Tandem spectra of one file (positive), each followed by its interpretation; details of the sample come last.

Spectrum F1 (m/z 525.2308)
peakList = {81.0703: 27, 95.0859: 21, 107.0857: 21, 109.1013: 18, 121.1014: 16, 123.1166: 14, 149.1326: 15, 163.0749: 14, 203.0527: (55, "C6H12NaO6+"), 227.0528: 25, 243.0475: 29, 245.0630: (115, "C8H14NaO7+"), 259.1665: (70, "C15H24NaO2+"), 261.1831: 20, 271.0421: 26, 277.1771: (58, "C15H26NaO3+"), 287.0370: (95, "C9H12NaO9+"), 289.0528: (999, "C9H14NaO9+"), 291.2679: 11, 309.2782: 13, 327.1045: 12, 345.2401: (89, "C20H34NaO3+"), 347.2555: 36, 363.2499: 16, 393.1882: 13, 421.2188: 22, 437.1774: 15, 439.2287: 35, 445.2194: 29, 455.2597: 22, 463.2299: (69, "C23H36NaO8+ (loss of CH2O3)"), 481.2410: (170, "C23H38NaO9+ (loss of CO2)"), 489.2100: 35, 507.2196: (111, "C24H36NaO10+ (loss of H2O)"), 507.2885: 10, 525.2285: (826, "C24H38NaO11+ precursor")}
Annotation: C24H38NaO11+; most likely C24H38O11 as [M+Na]+. No structure assigned. Estimated probability 0.92. Retention 3.8 min.

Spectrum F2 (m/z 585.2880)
peakList = {201.0365: (29, "C6H10NaO6+"), 203.0526: (47, "C6H12NaO6+"), 363.0888: 11, 391.2454: 6, 405.2245: (116, "C21H34NaO6+"), 407.2403: (455, "C21H36NaO6+"), 423.2345: 45, 585.2883: (999, "C27H46NaO12+ precursor")}
Annotation: C27H46NaO12+; most likely C27H46O12 as [M+Na]+. No structure assigned. Class: Prenol lipids. Estimated probability 0.99. Retention 3.8 min.

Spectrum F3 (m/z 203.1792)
peakList = {79.0548: (27, "C6H7+"), 81.0705: (218, "C6H9+"), 83.0860: 13, 91.0548: (36, "C7H7+"), 93.0704: (93, "C7H9+"), 95.0860: (386, "C7H11+"), 97.1017: 10, 105.0703: (191, "C8H9+ (loss of C7H14)"), 107.0859: (251, "C8H11+ (loss of C7H12)"), 109.1015: (295, "C8H13+ (loss of C7H10)"), 119.0858: (190, "C9H11+ (loss of C6H12)"), 121.1014: (116, "C9H13+ (loss of C6H10)"), 123.1170: (62, "C9H15+ (loss of C6H8)"), 131.0858: 5, 133.1012: (179, "C10H13+ (loss of C5H10)"), 135.1169: (34, "C10H15+ (loss of C5H8)"), 145.1015: 13, 147.1168: (388, "C11H15+ (loss of C4H8)"), 148.1245: 5, 159.1171: 8, 161.1324: (152, "C12H17+ (loss of C3H6)"), 175.1482: (74, "C13H19+ (loss of C2H4)"), 203.1794: (999, "C15H23+ precursor")}
Annotation: Ion formula C15H23+; adduct and structure open. Estimated probability 1.00. Retention 3.8 min.

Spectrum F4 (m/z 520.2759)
peakList = {79.0549: (72, "C6H7+"), 81.0705: (332, "C6H9+"), 85.0289: (227, "C4H5O2+"), 85.0653: (59, "C5H9O+"), 87.0082: (123, "C3H3O3+"), 91.0548: (94, "C7H7+"), 93.0704: (527, "C7H9+"), 95.0860: (213, "C7H11+"), 97.0289: (160, "C5H5O2+"), 105.0187: (410, "C3H5O4+"), 105.0703: (289, "C8H9+"), 107.0859: (999, "C8H11+"), 109.0287: (74, "C6H5O2+"), 109.1015: (259, "C8H13+"), 119.0858: (175, "C9H11+"), 121.1014: (602, "C9H13+"), 123.1170: (106, "C9H15+"), 125.0963: (202, "C8H13O+"), 127.0391: (300, "C6H7O3+"), 131.0857: (67, "C10H11+"), 133.1013: (408, "C10H13+"), 135.1169: (99, "C10H15+"), 143.1067: (299, "C8H15O2+"), 145.0494: (154, "C6H9O4+"), 145.1012: (263, "C11H13+"), 147.1169: (148, "C11H15+"), 149.1325: (877, "C11H17+"), 151.1120: (79, "C10H15O+"), 159.1168: (228, "C12H15+"), 161.1325: (210, "C12H17+"), 167.1431: (81, "C11H19O+"), 173.1324: (57, "C13H17+"), 201.1638: (249, "C15H21+"), 219.1743: (264, "C15H23O+"), 231.0499: (199, "C9H11O7+"), 249.0608: (72, "C9H13O8+")}
Annotation: C24H42NO11+; most likely C24H38O11 as [M+NH4]+. No structure assigned. Estimated probability 1.00. Retention 3.8 min.

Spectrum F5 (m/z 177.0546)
peakList = {77.0391: 12, 79.0547: 23, 81.0705: 12, 88.9690: 11, 91.0547: (137, "C7H7+ (loss of C3H2O3)"), 93.0704: (398, "C7H9+ (loss of C3O3)"), 95.0496: (63, "C6H7O+ (loss of C4H2O2)"), 103.0546: (41, "C8H7+ (loss of C2H2O3)"), 105.0703: (49, "C8H9+ (loss of C2O3)"), 107.0493: 12, 117.0337: 27, 121.0650: (263, "C8H9O+ (loss of C2O2)"), 121.1012: 17, 128.9509: 61, 131.0493: (51, "C9H7O+ (loss of CH2O2)"), 133.0649: 21, 134.0366: 14, 135.0442: 11, 135.9454: 26, 145.0284: (77, "C9H5O2+ (loss of CH4O)"), 146.9613: 19, 149.0597: (999, "C9H9O2+ (loss of CO)"), 159.0438: 25, 177.0546: (425, "C10H9O3+ precursor")}
Annotation: Ion formula C10H9O3+; adduct and structure open. Class: Benzofurans. Estimated probability 1.00. Retention 3.9 min.

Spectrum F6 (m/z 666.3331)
peakList = {79.0548: (55, "C6H7+"), 81.0341: (60, "C5H5O+"), 81.0704: (321, "C6H9+"), 85.0289: (274, "C4H5O2+"), 87.0082: (64, "C3H3O3+"), 91.0547: (68, "C7H7+"), 93.0704: (226, "C7H9+"), 95.0860: (537, "C7H11+"), 97.0289: (100, "C5H5O2+"), 99.0444: (51, "C5H7O2+"), 105.0186: (148, "C3H5O4+"), 105.0703: (319, "C8H9+"), 107.0859: (485, "C8H11+"), 109.0287: (108, "C6H5O2+"), 109.1015: (481, "C8H13+"), 119.0857: (288, "C9H11+"), 121.1013: (197, "C9H13+"), 123.1170: (125, "C9H15+"), 127.0391: (256, "C6H7O3+"), 133.1012: (250, "C10H13+"), 135.1168: (127, "C10H15+"), 145.0495: (195, "C6H9O4+"), 145.1008: 23, 147.1168: (520, "C11H15+"), 149.1325: 32, 151.1116: 34, 159.0287: (42, "C6H7O5+"), 161.1324: (201, "C12H17+"), 163.0602: 27, 163.1481: (143, "C12H19+"), 175.1481: (106, "C13H19+"), 203.1794: (999, "C15H23+"), 221.1898: (42, "C15H25O+"), 231.0498: (252, "C9H11O7+"), 249.0600: 29, 375.0921: 20}
Annotation: C30H52NO15+; most likely C30H48O15 as [M+NH4]+. No structure assigned. Estimated probability 0.99. Retention 3.9 min.

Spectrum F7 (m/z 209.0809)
peakList = {84.9602: 43, 91.0547: (43, "C7H7+"), 93.0704: (104, "C7H9+"), 95.0496: 23, 103.0546: 22, 105.0703: 30, 106.0419: 15, 107.0494: 36, 121.0650: (224, "C8H9O+ (loss of C3H4O3)"), 131.0492: (151, "C9H7O+ (loss of C2H6O3)"), 133.0648: 33, 134.0364: 37, 135.0441: (138, "C8H7O2+ (loss of C3H6O2)"), 139.0388: 11, 148.0518: 29, 149.0597: (906, "C9H9O2+ (loss of C2H4O2)"), 159.0440: (118, "C10H7O2+ (loss of CH6O2)"), 177.0546: (999, "C10H9O3+ (loss of CH4O)"), 191.0702: (163, "C11H11O3+ (loss of H2O)"), 195.0652: (413, "C10H11O4+ (loss of CH2)"), 209.0808: (235, "C11H13O4+ precursor")}
Annotation: Ion formula C11H13O4+; adduct and structure open. Estimated probability 1.00. Retention 3.9 min.

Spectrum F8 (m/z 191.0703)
peakList = {77.0391: 21, 79.0548: 32, 91.0547: 28, 95.0496: (50, "C6H7O+ (loss of C5H4O2)"), 103.0546: (70, "C8H7+ (loss of C3H4O3)"), 107.0495: 11, 117.0699: 12, 119.0857: (73, "C9H11+ (loss of C2O3)"), 131.0492: (208, "C9H7O+ (loss of C2H4O2)"), 132.0570: 32, 135.0805: 27, 149.0597: 27, 159.0440: (999, "C10H7O2+ (loss of CH4O)"), 163.0753: 19, 177.0546: 19, 191.0702: (835, "C11H11O3+ precursor")}
Annotation: Ion formula C11H11O3+; adduct and structure open. Estimated probability 1.00. Retention 3.9 min.

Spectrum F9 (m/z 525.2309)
peakList = {81.0706: (20, "C6H9+"), 95.0861: 15, 107.0859: (20, "C8H11+"), 123.1172: 20, 133.1009: 15, 145.1012: 15, 163.0753: (55, "C10H11O2+"), 164.0789: 16, 165.0912: (22, "C10H13O2+"), 195.0658: (32, "C10H11O4+"), 203.0529: (28, "C6H12NaO6+"), 227.0529: (25, "C8H12NaO6+"), 243.0484: (46, "C8H12NaO7+"), 245.0626: (62, "C8H14NaO7+"), 259.1674: (45, "C15H24NaO2+"), 261.1825: (28, "C15H26NaO2+"), 271.0433: (21, "C9H12NaO8+"), 277.1774: (93, "C15H26NaO3+"), 287.0378: (124, "C9H12NaO9+"), 289.0531: (163, "C9H14NaO9+"), 345.2400: (46, "C20H34NaO3+"), 363.2529: 15, 393.1879: (78, "C19H30NaO7+"), 395.1689: (44, "C18H28NaO8+"), 403.2098: 18, 421.2175: 49, 437.1775: (78, "C20H30NaO9+ (loss of C4H8O2)"), 439.1579: (34, "C19H28NaO10+ (loss of C5H10O)"), 439.2300: (101, "C21H36NaO8+ (loss of C3H2O3)"), 445.2196: (119, "C23H34NaO7+ (loss of CH4O4)"), 463.2301: (267, "C23H36NaO8+ (loss of CH2O3)"), 463.2928: 20, 481.2407: (499, "C23H38NaO9+ (loss of CO2)"), 489.2101: 137, 507.2204: (345, "C24H36NaO10+ (loss of H2O)"), 525.2287: (999, "C24H38NaO11+ precursor")}
Annotation: C24H38NaO11+; most likely C24H38O11 as [M+Na]+. No structure assigned. Estimated probability 0.94. Retention 3.9 min.

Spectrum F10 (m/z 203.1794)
peakList = {79.0548: (24, "C6H7+"), 81.0705: (198, "C6H9+"), 83.0860: 11, 91.0547: (41, "C7H7+"), 93.0703: (89, "C7H9+"), 95.0860: (360, "C7H11+"), 97.1016: 8, 105.0702: (185, "C8H9+ (loss of C7H14)"), 107.0858: (232, "C8H11+ (loss of C7H12)"), 109.1015: (290, "C8H13+ (loss of C7H10)"), 119.0857: (166, "C9H11+ (loss of C6H12)"), 121.1013: (104, "C9H13+ (loss of C6H10)"), 123.1170: (52, "C9H15+ (loss of C6H8)"), 128.9510: 7, 131.0854: 7, 133.1013: (163, "C10H13+ (loss of C5H10)"), 135.1172: (22, "C10H15+ (loss of C5H8)"), 145.1013: 14, 147.1168: (387, "C11H15+ (loss of C4H8)"), 157.1003: 6, 159.1169: 9, 160.1238: 5, 161.0963: 6, 161.1325: (145, "C12H17+ (loss of C3H6)"), 175.1481: (89, "C13H19+ (loss of C2H4)"), 185.1325: 9, 203.1794: (999, "C15H23+ precursor")}
Annotation: Ion formula C15H23+; adduct and structure open. Estimated probability 1.00. Retention 3.9 min.

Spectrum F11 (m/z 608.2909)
peakList = {79.0548: (62, "C6H7+"), 81.0705: (376, "C6H9+"), 83.0860: 30, 85.0291: (61, "C4H5O2+"), 91.0548: (84, "C7H7+"), 93.0704: (304, "C7H9+"), 95.0496: 19, 95.0860: (613, "C7H11+"), 97.0289: 27, 97.1016: 19, 105.0703: (392, "C8H9+"), 107.0859: (637, "C8H11+"), 109.0285: 14, 109.1015: (490, "C8H13+"), 111.1170: 15, 119.0858: (340, "C9H11+"), 121.1014: (229, "C9H13+"), 123.1170: (148, "C9H15+"), 127.0389: 20, 133.1013: (312, "C10H13+"), 135.1169: (228, "C10H15+"), 137.1323: 14, 145.0492: 21, 145.1013: 18, 147.1168: (611, "C11H15+"), 149.1330: 35, 151.1118: 28, 159.1173: 20, 161.1325: (216, "C12H17+"), 163.1482: (134, "C12H19+"), 175.1480: (118, "C13H19+"), 195.0649: 33, 201.1647: 16, 203.1795: (999, "C15H23+"), 221.1905: 33, 447.3452: 16}
Annotation: C27H46NO14+; most likely C27H42O14 as [M+NH4]+. No structure assigned. Estimated probability 0.98. Retention 4.0 min.

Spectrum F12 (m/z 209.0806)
peakList = {79.0547: 11, 84.9603: 35, 91.0547: (43, "C7H7+"), 93.0704: (106, "C7H9+"), 95.0496: 24, 103.0546: 19, 105.0702: 30, 107.0494: 31, 121.0650: (208, "C8H9O+ (loss of C3H4O3)"), 131.0492: (138, "C9H7O+ (loss of C2H6O3)"), 133.0649: 35, 134.0363: 41, 135.0441: (122, "C8H7O2+ (loss of C3H6O2)"), 139.0387: 10, 148.0518: 23, 149.0597: (878, "C9H9O2+ (loss of C2H4O2)"), 159.0440: (109, "C10H7O2+ (loss of CH6O2)"), 177.0546: (999, "C10H9O3+ (loss of CH4O)"), 191.0702: (158, "C11H11O3+ (loss of H2O)"), 195.0652: (378, "C10H11O4+ (loss of CH2)"), 209.0808: (207, "C11H13O4+ precursor")}
Annotation: Ion formula C11H13O4+; adduct and structure open. Estimated probability 1.00. Retention 4.0 min.

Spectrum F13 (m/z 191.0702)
peakList = {77.0391: 19, 79.0548: 30, 91.0547: 27, 95.0496: (43, "C6H7O+ (loss of C5H4O2)"), 103.0546: (67, "C8H7+ (loss of C3H4O3)"), 117.0701: 16, 119.0857: (75, "C9H11+ (loss of C2O3)"), 131.0492: (210, "C9H7O+ (loss of C2H4O2)"), 132.0570: 33, 135.0805: 29, 149.0598: 29, 159.0440: (999, "C10H7O2+ (loss of CH4O)"), 163.0753: 18, 177.0546: 18, 191.0702: (885, "C11H11O3+ precursor")}
Annotation: Ion formula C11H11O3+; adduct and structure open. Estimated probability 1.00. Retention 4.0 min.

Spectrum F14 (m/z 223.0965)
peakList = {91.0547: 34, 95.0498: 13, 103.0546: (92, "C8H7+"), 105.0705: 10, 107.0496: 29, 123.0806: (63, "C8H11O+"), 131.0492: (580, "C9H7O+ (loss of C3H8O3)"), 159.0440: (338, "C10H7O2+ (loss of C2H8O2)"), 163.0753: (56, "C10H11O2+ (loss of C2H4O2)"), 177.0546: (999, "C10H9O3+ (loss of C2H6O)"), 190.0624: 47, 191.0702: (662, "C11H11O3+ (loss of CH4O)"), 223.0964: (206, "C12H15O4+ precursor")}
Annotation: C12H15O4+; most likely C12H14O4 as [M+H]+. No structure assigned. Estimated probability 0.91. Retention 4.0 min.
Chance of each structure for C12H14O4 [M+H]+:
- 0.06 dimethyl 2-benzylpropanedioate, COC(=O)C(Cc1ccccc1)C(=O)OC
- 0.04 dimethyl 3,3a,6,6a-tetrahydropentalene-1,4-dicarboxylate, COC(=O)C1=CCC2C(C(=O)OC)=CCC12
- 0.90 other

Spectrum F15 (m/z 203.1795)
peakList = {79.0549: (26, "C6H7+"), 81.0705: (219, "C6H9+"), 83.0861: 17, 91.0548: (44, "C7H7+"), 93.0704: (92, "C7H9+"), 95.0860: (420, "C7H11+"), 97.1015: 10, 105.0703: (205, "C8H9+ (loss of C7H14)"), 107.0859: (237, "C8H11+ (loss of C7H12)"), 109.1015: (367, "C8H13+ (loss of C7H10)"), 117.0704: 6, 119.0858: (214, "C9H11+ (loss of C6H12)"), 121.1014: (124, "C9H13+ (loss of C6H10)"), 123.1171: (66, "C9H15+ (loss of C6H8)"), 128.9513: 7, 133.1013: (188, "C10H13+ (loss of C5H10)"), 135.1169: (33, "C10H15+ (loss of C5H8)"), 145.1012: 12, 147.1169: (444, "C11H15+ (loss of C4H8)"), 159.1169: 9, 160.1240: 6, 161.0960: 8, 161.1324: (154, "C12H17+ (loss of C3H6)"), 175.0755: 6, 175.1482: (79, "C13H19+ (loss of C2H4)"), 203.1794: (999, "C15H23+ precursor")}
Annotation: Ion formula C15H23+; adduct and structure open. Estimated probability 1.00. Retention 4.0 min.

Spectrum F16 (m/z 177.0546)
peakList = {77.0392: 16, 79.0548: 24, 81.0705: 15, 88.9691: 13, 89.0391: 22, 91.0547: (145, "C7H7+ (loss of C3H2O3)"), 93.0704: (418, "C7H9+ (loss of C3O3)"), 95.0496: (72, "C6H7O+ (loss of C4H2O2)"), 103.0547: 34, 105.0450: 12, 105.0703: (52, "C8H9+ (loss of C2O3)"), 107.0493: 11, 107.0858: 18, 117.0337: (58, "C8H5O+ (loss of C2H4O2)"), 121.0650: (275, "C8H9O+ (loss of C2O2)"), 121.1012: 22, 128.9509: 68, 131.0493: (43, "C9H7O+ (loss of CH2O2)"), 133.0650: 13, 134.0364: 14, 135.0441: 19, 135.9454: 28, 145.0284: (179, "C9H5O2+ (loss of CH4O)"), 146.9614: 20, 149.0597: (999, "C9H9O2+ (loss of CO)"), 153.9558: 12, 159.0443: 25, 177.0546: (446, "C10H9O3+ precursor")}
Annotation: Ion formula C10H9O3+; adduct and structure open. Class: Benzofurans. Estimated probability 1.00. Retention 4.0 min.

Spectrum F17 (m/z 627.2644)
peakList = {81.0708: (94, "C6H9+"), 85.0294: (41, "C4H5O2+"), 95.0862: (83, "C7H11+"), 105.0703: 69, 107.0864: 122, 108.0896: 36, 109.1019: (101, "C8H13+"), 121.1012: (37, "C9H13+"), 133.1014: (34, "C10H13+"), 147.0448: 39, 147.1176: 75, 155.0320: 34, 161.1335: 43, 163.0766: 33, 172.0352: (39, "C5H6N3O4+"), 195.0657: (49, "C10H11O4+"), 202.0472: 34, 203.1803: 75, 204.1837: 87, 213.0376: 34, 229.0307: 166, 231.0474: 196, 243.1730: (33, "C10H20FN6+"), 245.1888: (56, "C10H22FN6+"), 261.1821: 161, 382.6819: 42, 403.2089: 61, 419.2058: 124, 421.2201: 106, 433.2203: 254, 435.2323: 138, 437.2157: 73, 451.2300: 601, 609.2505: 72, 620.4938: 33, 627.2661: (999, "C30H34F3N8O4+ precursor")}
Annotation: Ion C30H34F3N8O4+; neutral C30H33F3N8O4, RDBE 17; structure open. Retention 4.1 min.

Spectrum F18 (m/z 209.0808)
peakList = {79.0548: 11, 81.0705: 11, 84.9602: 49, 91.0547: 39, 93.0703: (106, "C7H9+"), 95.0496: 22, 103.0546: 21, 105.0702: 33, 107.0494: 36, 107.0858: 15, 109.0650: 12, 121.0650: (203, "C8H9O+ (loss of C3H4O3)"), 121.1012: 10, 131.0492: (145, "C9H7O+ (loss of C2H6O3)"), 133.0649: 33, 133.1012: 75, 134.0362: 38, 135.0441: (129, "C8H7O2+ (loss of C3H6O2)"), 135.0803: 23, 137.0961: (55, "C9H13O+ (loss of C2O3)"), 139.0389: 10, 148.0517: 24, 149.0597: (924, "C9H9O2+ (loss of C2H4O2)"), 149.1326: 12, 159.0440: (112, "C10H7O2+ (loss of CH6O2)"), 165.1268: 10, 177.0545: (999, "C10H9O3+ (loss of CH4O)"), 191.0702: (163, "C11H11O3+ (loss of H2O)"), 195.0651: (373, "C10H11O4+ (loss of CH2)"), 209.0807: (204, "C11H13O4+ precursor")}
Annotation: Ion formula C11H13O4+; adduct and structure open. Estimated probability 1.00. Retention 4.1 min.

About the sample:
Organism: Stachytarpheta cayennensis
Instrument: Q Exactive
Extract: methanol-water (4:1)
Material: plant
Method: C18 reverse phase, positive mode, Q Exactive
Latitude and longitude as deposited: 21.63 N, 158.05 W
Data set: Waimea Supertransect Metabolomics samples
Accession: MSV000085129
